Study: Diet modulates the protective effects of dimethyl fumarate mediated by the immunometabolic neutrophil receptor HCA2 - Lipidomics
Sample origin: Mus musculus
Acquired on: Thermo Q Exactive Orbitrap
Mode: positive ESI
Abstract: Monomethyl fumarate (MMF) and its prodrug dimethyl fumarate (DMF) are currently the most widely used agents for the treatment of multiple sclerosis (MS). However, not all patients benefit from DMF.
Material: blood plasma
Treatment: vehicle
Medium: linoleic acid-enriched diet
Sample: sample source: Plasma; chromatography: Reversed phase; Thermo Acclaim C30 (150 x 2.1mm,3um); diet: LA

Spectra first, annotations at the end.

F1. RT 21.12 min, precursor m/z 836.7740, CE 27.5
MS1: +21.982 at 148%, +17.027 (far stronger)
strong (>30%): 69.070 [C5H9+] 71.086 [C5H11+] 81.070 [C6H9+] 83.086 [C6H11+] 85.101 [C6H13+] 91.950 95.086 [C7H11+] 97.102 [C7H13+] 109.102 [C8H13+] 121.102 [C9H13+] 123.117 [C9H15+] 537.485 [C34H65O4+] 551.502 [C35H67O4+] 563.508 [C36H67O4+] 577.519 [C37H69O4+] 591.536 [C38H71O4+]
medium (5-30%): 67.055 [C5H7+] 79.955 111.117 [C8H15+] 135.118 [C10H15+] 137.133 [C10H17+] 152.098 239.238 [C16H31O+] 265.906 610.112 619.560 779.832 833.125
F2. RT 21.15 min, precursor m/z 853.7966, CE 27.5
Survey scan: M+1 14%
strong (>30%): 71.086 [C5H11+] 81.070 [C6H9+] 83.086 [C6H11+] 95.086 [C7H11+] 97.102 [C7H13+] 109.102 [C8H13+] 552.507 553.513 554.515 [C34H68NO4+] 578.526 579.528 580.530 [C36H70NO4+]
medium (5-30%): 67.055 [C5H7+] 69.070 [C5H9+] 82.074 84.089 85.101 [C6H13+] 86.105 91.953 96.089 110.105 111.117 [C8H15+] 123.117 [C9H15+] 124.121 239.237 [C16H31O+] 240.241 266.257 551.500
F3. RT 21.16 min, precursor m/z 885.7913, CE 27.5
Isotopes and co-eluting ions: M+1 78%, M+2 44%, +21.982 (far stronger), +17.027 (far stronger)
strong (>30%): 67.055 [C5H7+] 69.070 [C5H9+] 71.086 [C5H11+] 81.070 [C6H9+] 83.086 [C6H11+] 95.086 [C7H11+] 97.102 [C7H13+] 109.102 [C8H13+] 121.102 [C9H13+] 123.117 [C9H15+] 135.117 [C10H15+] 265.253 [C18H33O+] 339.290 [C21H39O3+] 603.538 [C39H71O4+] 885.778
medium (5-30%): 85.101 [C6H13+] 93.070 [C7H9+] 107.086 [C8H11+] 111.117 [C8H15+] 137.133 [C10H17+] 149.133 [C11H17+] 151.149 [C11H19+] 163.150 [C12H19+] 247.243 [C18H31+] 313.276 [C19H37O3+] 555.512 [C38H67O2+] 577.518 [C37H69O4+] 629.551 [C41H73O4+]
F4. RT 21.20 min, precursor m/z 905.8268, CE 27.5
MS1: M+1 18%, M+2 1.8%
strong (>30%): 81.070 [C6H9+] 83.086 [C6H11+] 95.086 [C7H11+] 97.102 [C7H13+] 109.102 [C8H13+] 604.539 605.543 [C34H73N2O6+] 606.548 [C38H72NO4+]
medium (5-30%): 67.055 [C5H7+] 69.070 [C5H9+] 71.086 [C5H11+] 82.074 96.089 98.105 110.105 111.117 [C8H15+] 121.102 [C9H13+] 123.117 [C9H15+] 135.117 [C10H15+] 136.121 149.133 [C11H17+] 265.254 [C18H33O+] 266.257 340.293 578.519 [C36H68NO4+] 579.527 580.528 [C36H70NO4+] 603.531 [C34H71N2O6+]
F5. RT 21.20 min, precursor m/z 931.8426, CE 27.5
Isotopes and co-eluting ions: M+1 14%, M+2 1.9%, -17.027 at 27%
strong (>30%): 67.055 [C5H7+] 69.070 [C5H9+] 71.086 [C5H11+] 81.070 [C6H9+] 83.086 [C6H11+] 93.070 [C7H9+] 95.086 [C7H11+] 97.102 [C7H13+] 109.102 [C8H13+] 121.102 [C9H13+] 135.117 [C10H15+] 340.295 579.529 605.543 631.562 [C36H75N2O6+] 632.560 [C40H74NO4+]
medium (5-30%): 82.074 85.101 [C6H13+] 96.089 107.086 [C8H11+] 110.105 122.105 123.117 [C9H15+] 578.524 604.534 [C38H70NO4+] 606.545 [C38H72NO4+] 630.553 658.575 [C42H76NO4+]

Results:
F1 (836.7740): Ion formula C52H102NO6+; adduct and structure open. Likely class: Glycerolipids.
F2 (853.7966): Ion formula C52H105N2O6+; adduct and structure open. This ion alone may not settle the call.
F3 (885.7913): Ion C57H105O6+, likely [M+H]+ of C57H104O6; structure open. Likely class: Glycerolipids.
F4 (905.8268): Ion formula C56H109N2O6+; adduct and structure open. This ion alone may not settle the call.
F5 (931.8426): Ion formula C58H111N2O6+; adduct and structure open. This ion alone may not settle the call.
